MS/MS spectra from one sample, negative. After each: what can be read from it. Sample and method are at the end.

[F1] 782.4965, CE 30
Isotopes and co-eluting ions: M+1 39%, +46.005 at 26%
strong (>30%): 301.2174 [C20H29O2-] 199.1704 [C12H23O2-]
medium (5-30%): 708.4663 257.2292 279.2341 424.2471 [C19H39NO7P-] 295.2304 269.2510 302.2207 385.0882 281.2486 [C18H33O2-] 178.9001 188.9474
Result: C42H73NO10P-; most likely C40H70NO8P as [M+CH3COO]-. No structure assigned. Likely class: Glycerophospholipids. Confidence 0.95. Retention 355 s.

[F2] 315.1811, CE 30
strong (>30%): 59.0138 [C2H3O2-] 315.1808 [C16H27O6- (precursor)]
medium (5-30%): 87.0088 [C3H3O3-] 113.0616 [C6H9O2-] 297.2449 97.0298 [C5H5O2-]
Result: Composition C16H27O6-; not identified further. Confidence 0.99. Retention 357 s.

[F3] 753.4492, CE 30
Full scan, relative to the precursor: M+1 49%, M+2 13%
strong (>30%): 301.2174 [C20H29O2-]
medium (5-30%): 257.2275 [C19H29-] 110.9852 469.2362 [C24H38O7P-] 167.0115 [C4H8O5P-] 302.2207
weak (<5%): 203.1804 [C15H23-]
Result: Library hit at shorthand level: *OCC(COP(=O)(O)OC)O* with * = 2 chains, 40:10 in total | C44H67O8P | [M-H]-. Retention 359 s.

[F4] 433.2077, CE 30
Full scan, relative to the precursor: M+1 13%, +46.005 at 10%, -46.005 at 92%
strong (>30%): 59.0139 [C2H3O2-]
medium (5-30%): 87.0088 [C3H3O3-] 97.0657 [C6H9O-] 145.0496 71.0134 [C3H3O2-]
Result: Composition C20H33O10-; not identified further. Confidence 0.94. Retention 359 s.

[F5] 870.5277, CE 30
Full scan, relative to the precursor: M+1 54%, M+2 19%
strong (>30%): 301.2173 [C20H29O2-] 287.2017 [C19H27O2-]
medium (5-30%): 796.4924 [C46H71NO8P- (loss of C3H6O2)] 243.2118 [C18H27-] 257.2274 [C19H29-] 168.0430 [C4H11NO4P-] 224.0694 [C7H15NO5P-] 526.2934 [C27H45NO7P-] 512.2787 [C26H43NO7P-] 302.2206 288.2049
weak (<5%): 797.4967 189.1647 [C14H21-] 203.1805
Result: Level 3: PC 19:5_20:5 | C47H74NO8P | [M+CH3COO]-. Retention 360 s.

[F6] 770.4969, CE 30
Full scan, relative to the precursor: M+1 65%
strong (>30%): 249.1866 [C16H25O2-] 239.2027 [C15H27O2-] 281.2488 [C18H33O2-] 255.2327 [C16H31O2-]
medium (5-30%): 207.7661
Result: Composition C41H73NO10P-; not identified further. Likely class: Glycerophospholipids. Confidence 0.91. Retention 363 s.

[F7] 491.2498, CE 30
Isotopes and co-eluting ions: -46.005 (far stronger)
strong (>30%): 59.0139 [C2H3O2-] 89.0245 [C3H5O3-] 87.0088 [C3H3O3-] 358.8552 260.9710 75.0687
Result: Composition C23H39O11-; not identified further. Another ion of the same compound would help confirm this. Confidence 0.93. Retention 367 s.

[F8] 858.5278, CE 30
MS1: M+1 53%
strong (>30%): 301.2173 [C20H29O2-] 275.2016 [C18H27O2-]
medium (5-30%): 784.4925 [C45H71NO8P- (loss of C3H6O2)] 257.2273 [C19H29-] 500.2783 [C25H43NO7P-] 168.0430 [C4H11NO4P-] 302.2207 224.0695 [C7H15NO5P-] 276.2050 231.2118 [C17H27-]
weak (<5%): 785.4963 526.2945 203.1806
Result: PC 18:4_20:5, C46H74NO8P, [M+CH3COO]-; phosphatidylcholine by its class-specific fragments. Retention 368 s.

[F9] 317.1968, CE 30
strong (>30%): 59.0138 [C2H3O2-] 99.0452 [C5H7O2-] 317.1979 [C16H29O6- (precursor)]
medium (5-30%): 57.0346 [C3H5O-] 87.0089 [C3H3O3-] 101.0245 [C4H5O3-] 113.0614 [C6H9O2-] 95.0495 [C6H7O-] 293.2344 79.9019
Result: Composition C16H29O6-; not identified further. Confidence 0.98. Retention 369 s.

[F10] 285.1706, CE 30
strong (>30%): 59.0138 [C2H3O2-] 87.0087 [C3H3O3- (loss of C12H22O2)] 285.1711 [C15H25O5- (precursor)] 145.9043 180.8490
Result: Composition C15H25O5-; not identified further. Confidence 0.92. Retention 370 s.

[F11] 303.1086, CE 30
strong (>30%): 59.0138 [C2H3O2-]
medium (5-30%): 73.0293 [C3H5O2-] 87.0085 [C3H3O3-] 113.0608 [C6H9O2- (loss of C7H10O6)]
Result: Composition C13H19O8-; not identified further. Confidence 0.99. Retention 370 s.

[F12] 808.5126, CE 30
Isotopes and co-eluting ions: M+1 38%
strong (>30%): 301.2176 [C20H29O2-] 225.1859 [C14H25O2-]
medium (5-30%): 734.4746 [C41H69NO8P- (loss of C3H6O2)] 257.2272 [C19H29-] 450.2626 [C21H41NO7P-] 168.0435 [C4H11NO4P-] 224.0707 253.2187
weak (<5%): 302.2201 275.2024 [C18H27O2-] 631.6781 249.1846 279.2303 304.8684
Result: Fragments are those of a phosphatidylcholine. Mass fits PC 14:1_20:5, C42H72NO8P, as [M+CH3COO]-. Chain lengths come from the fragments; sn-positions and double-bond positions are open. Retention 371 s.

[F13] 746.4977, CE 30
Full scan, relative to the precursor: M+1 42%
strong (>30%): 293.2122 [C18H29O3-] 255.2329 [C16H31O2-]
medium (5-30%): 223.1347 [C13H19O3-] 140.0121 [C2H7NO4P-] 113.0980 [C7H13O-] 279.1966 [C17H27O3-] 658.4118 279.2325 [C18H31O2-] 249.0329 [C12H10O4P-] 229.7525 275.0912 [C8H20O8P-] 387.8174
Result: [M-H]- of PE 34:2;O2, C39H74NO10P. Confidence 0.97. Retention 371 s.

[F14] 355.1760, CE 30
strong (>30%): 59.0139 [C2H3O2-] 87.0087 [C3H3O3-]
medium (5-30%): 320.9011
Result: Composition C18H27O7-; not identified further. Confidence 0.90. Retention 372 s.

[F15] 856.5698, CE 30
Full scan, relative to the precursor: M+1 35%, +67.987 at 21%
strong (>30%): 295.2281 [C18H31O3-] 279.2343 293.2126 [C18H29O3-]
medium (5-30%): 782.5303 281.2485 [C18H33O2-] 725.5630 148.1958 496.0434
Result: [M+CH3COO]- of PC 36:4;O, C44H80NO9P. Confidence 0.93. Retention 373 s.

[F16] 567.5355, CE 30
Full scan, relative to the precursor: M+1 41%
strong (>30%): 283.2644 [C18H35O2-]
medium (5-30%): 284.2672
Result: Composition C36H71O4-; not identified further. Confidence 1.00. Retention 373 s.

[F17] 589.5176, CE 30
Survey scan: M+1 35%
strong (>30%): 283.2644 [C18H35O2-] 589.5182 [C36H70NaO4- (precursor)]
Result: Composition C36H70NaO4-; not identified further. Another ion of the same compound would help confirm this. Confidence 0.97. Retention 374 s.

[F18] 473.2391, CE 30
strong (>30%): 59.0138 [C2H3O2-]
medium (5-30%): 87.0087 [C3H3O3-] 97.0658 [C6H9O-] 422.9583 68.0592
Result: Composition C23H37O10-; not identified further. Another ion of the same compound would help confirm this. Confidence 0.90. Retention 376 s.

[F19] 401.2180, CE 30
strong (>30%): 59.0138 [C2H3O2-]
Result: Composition C20H33O8-; not identified further. Confidence 1.00. Retention 376 s.

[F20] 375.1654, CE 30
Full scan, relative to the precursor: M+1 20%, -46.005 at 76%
strong (>30%): 59.0139 [C2H3O2-]
medium (5-30%): 87.0091 [C3H3O3-] 113.0606 [C6H9O2-] 97.0661 [C6H9O-] 106.0687 99.0453 [C5H7O2-]
Result: Tentative composition C17H27O9-. Confidence 0.62. Retention 379 s.

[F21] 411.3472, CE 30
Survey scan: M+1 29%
strong (>30%): 59.0138 [C2H3O2-] 369.3375 [C23H45O3- (loss of C2H2O)]
medium (5-30%): 351.3259 [C23H43O2- (loss of C2H4O2)] 81.0052 90.1056 215.0172 100.1325
Result: C25H47O4-; most likely C25H48O4 as [M-H]-. No structure assigned. Likely class: Fatty Acyls. Confidence 0.99. Retention 379 s.
Structure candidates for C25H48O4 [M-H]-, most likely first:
9-acetyloxytricosanoic acid, CCCCCCCCCCCCCCC(CCCCCCCC(=O)O)OC(C)=O (7%)
2-acetyloxytricosanoic acid, CCCCCCCCCCCCCCCCCCCCCC(OC(C)=O)C(=O)O (7%)
2-acetyloxy-21-methyldocosanoic acid, CC(=O)OC(CCCCCCCCCCCCCCCCCCC(C)C)C(=O)O (5%)
none of these (81%)

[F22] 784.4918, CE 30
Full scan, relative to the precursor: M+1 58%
strong (>30%): 301.2179 [C20H29O2-] 275.2023 [C18H27O2-]
medium (5-30%): 257.2272 [C19H29-] 277.2192 784.5015 [C45H71NO8P- (precursor)] 303.2343 291.1984 [C21H25N-•] 281.2471 500.2803 148.9362
Result: C45H71NO8P-; most likely C45H72NO8P as [M-H]-. No structure assigned. Likely class: Glycerophospholipids. Confidence 0.98. Retention 379 s.
Structure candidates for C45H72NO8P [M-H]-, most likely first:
CCC=CCC=CCC=CCC=CCC=CCCCC(=O)OC(COC(=O)CCCCC=CCC=CCC=CCC=CCC)COP(=O)(O)OCCN(C)C (16%)
CCC=CCC=CCC=CCC=CCC=CCCCC(=O)OCC(COP(=O)(O)OCCN(C)C)OC(=O)CCCCC=CCC=CCC=CCC=CCC (14%)
none of these (70%)

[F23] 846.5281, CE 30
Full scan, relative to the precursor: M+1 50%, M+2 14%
strong (>30%): 301.2172 [C20H29O2-] 263.2015 [C17H27O2-] 277.2171 [C18H29O2-] 287.2015 [C19H27O2-] 772.4912 [C44H71NO8P- (loss of C3H6O2)]
medium (5-30%): 257.2280 [C19H29-] 289.2163 488.2763 168.0435 [C4H11NO4P-] 275.2014 [C18H27O2-] 224.0704 243.2116 [C18H27-] 773.4962 302.2211
Result: Fragments are those of a phosphatidylcholine. Mass fits PC 37:8, C45H74NO8P, as [M+CH3COO]-. Retention 382 s.

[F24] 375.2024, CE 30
strong (>30%): 59.0138 [C2H3O2-] 87.0087 [C3H3O3-]
medium (5-30%): 113.0616 [C6H9O2-] 97.9071
Result: Composition C18H31O8-; not identified further. Confidence 0.99. Retention 382 s.

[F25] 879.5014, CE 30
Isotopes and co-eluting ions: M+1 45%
strong (>30%): 879.5012 [C47H76O13P- (precursor)] 279.2330 [C18H31O2-] 301.2183 [C20H29O2-]
medium (5-30%): 241.0111 [C6H10O8P-] 141.0177 741.4799 152.9964 [C3H6O5P-] 100.0482 157.0391
Result: phosphatidylinositol; PI 18:2_20:5; C47H77O13P; [M-H]-. Retention 382 s.

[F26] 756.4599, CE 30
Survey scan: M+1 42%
strong (>30%): 301.2174 [C20H29O2-] 275.2016 [C18H27O2-]
medium (5-30%): 257.2272 [C19H29-] 140.0122 [C2H7NO4P-] 295.2281 [C18H31O3-] 472.2474 [C23H39NO7P-] 301.2570 196.0384 [C5H11NO5P-] 304.2370 302.2198 303.2329 [C20H31O2-] 281.2483 [C18H33O2-]
weak (<5%): 544.9719 110.9281
Result: Level 3: PE 18:4_20:5 | C43H68NO8P | [M-H]-. Retention 385 s.

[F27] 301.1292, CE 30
strong (>30%): 59.0137 [C2H3O2-] 87.0088 [C3H3O3-]
medium (5-30%): 301.1292 [C14H21O7- (precursor)] 57.0348 [C3H5O-] 73.0295 [C3H5O2-] 129.0557 [C6H9O3- (loss of C8H12O4)]
Result: Composition C14H21O7-; not identified further. Confidence 0.92. Retention 385 s.

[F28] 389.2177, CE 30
strong (>30%): 59.0138 [C2H3O2-]
medium (5-30%): 87.0090 [C3H3O3-] 132.0128 57.0344 [C3H5O-]
Result: Composition C19H33O8-; not identified further. Confidence 1.00. Retention 386 s.

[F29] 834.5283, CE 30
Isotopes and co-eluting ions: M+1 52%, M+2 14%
strong (>30%): 251.2015 [C16H27O2-] 277.2172 [C18H29O2-] 275.2015 [C18H27O2-] 301.2172 [C20H29O2-] 760.4922 [C43H71NO8P- (loss of C3H6O2)]
medium (5-30%): 168.0430 [C4H11NO4P-] 257.2273 [C19H29-] 761.4953 224.0693 [C7H15NO5P-] 252.2051 278.2205 476.2780 [C23H43NO7P-] 502.2947 [C25H45NO7P-] 276.2049
Result: Lipid: PC 36:7 (C44H74NO8P, [M+CH3COO]-). Sum composition; the individual chains are not resolved. Retention 386 s.

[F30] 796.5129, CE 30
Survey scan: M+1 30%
strong (>30%): 275.2016 [C18H27O2-] 239.2015 [C15H27O2-]
medium (5-30%): 722.4783 [C40H69NO8P- (loss of C3H6O2)] 301.2173 [C20H29O2-] 213.1869 [C13H25O2-] 464.2827 281.2476 373.2576 439.8082 287.3125
Result: PC 33:5, C41H72NO8P, [M+CH3COO]-; phosphatidylcholine by its class-specific fragments. Retention 389 s.

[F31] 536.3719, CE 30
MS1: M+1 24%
strong (>30%): 339.3268 [C22H43O2- (loss of C5H12NO5P)]
medium (5-30%): 536.3712 [C27H55NO7P- (precursor)] 196.0378 [C5H11NO5P-] 340.3300
weak (<5%): 339.2736 59.0139 214.0487
Result: Fragments are those of a lysophosphatidylethanolamine. Mass fits LPE 22:0, C27H56NO7P, as [M-H]-. Retention 390 s.

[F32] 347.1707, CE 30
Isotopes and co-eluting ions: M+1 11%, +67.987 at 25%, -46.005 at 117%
strong (>30%): 59.0138 [C2H3O2-]
medium (5-30%): 347.1694 [C16H27O8- (precursor)] 57.0346 [C3H5O-] 287.1129 [C13H19O7- (loss of C3H8O)] 70.9576
Result: Composition C16H27O8-; not identified further. Confidence 0.99. Retention 391 s.

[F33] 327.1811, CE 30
strong (>30%): 59.0142 [C2H3O2-] 87.0089 [C3H3O3-] 117.8491 54.9468
Result: Composition C17H27O6-; not identified further. Confidence 0.98. Retention 393 s.

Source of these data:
Sample origin: Caenorhabditis elegans
MS platform: Thermo Orbitrap ID-X Tribrid
Material: whole worms (day 1 adults)
Time: day 1 adult
Method: negative mode lipidomics, C18
Medium: NGM plates with OP50, 51 mM NaCl
Genotype: wild type
This injection: sample source: C.Elegans tissue
Dataset: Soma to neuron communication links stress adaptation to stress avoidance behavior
